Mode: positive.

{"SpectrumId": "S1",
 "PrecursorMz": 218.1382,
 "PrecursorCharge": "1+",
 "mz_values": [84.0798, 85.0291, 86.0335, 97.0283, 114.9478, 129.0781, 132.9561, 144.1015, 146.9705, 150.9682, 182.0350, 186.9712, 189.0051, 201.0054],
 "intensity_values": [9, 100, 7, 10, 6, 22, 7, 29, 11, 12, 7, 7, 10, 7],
 "ann": ["C5H10N+", "C4H5O2+", "", "C5H5O2+", "", "", "", "C7H14NO2+ (loss of C3H6O2)", "", "", "", "", "", ""]}
Ion formula C10H20NO4+; adduct and structure open. Retention 22 s.

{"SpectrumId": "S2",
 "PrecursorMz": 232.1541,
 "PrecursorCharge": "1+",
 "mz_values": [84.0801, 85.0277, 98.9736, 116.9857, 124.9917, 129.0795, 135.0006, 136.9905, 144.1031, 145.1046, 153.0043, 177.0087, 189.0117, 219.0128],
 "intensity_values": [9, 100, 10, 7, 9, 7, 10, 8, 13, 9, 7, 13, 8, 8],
 "ann": ["C5H10N+", "C4H5O2+", "", "", "", "", "", "", "", "", "", "", "", ""]}
Ion formula C11H22NO4+; adduct and structure open. Retention 41 s.

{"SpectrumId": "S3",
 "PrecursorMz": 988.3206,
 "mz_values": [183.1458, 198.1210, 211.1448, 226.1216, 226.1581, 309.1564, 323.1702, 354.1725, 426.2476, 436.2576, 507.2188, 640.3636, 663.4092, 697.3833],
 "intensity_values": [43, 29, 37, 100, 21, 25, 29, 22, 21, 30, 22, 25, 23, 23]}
Not annotated. Retention 327 s.

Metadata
Species: Homo sapiens
Acquired on: maXis
Sample metadata: clinical group: healthy; material: breast milk; method: positive ESI, C18 RP-UPLC, maXis Impact, 10 uL injection; extract: methanol-water (4:1)
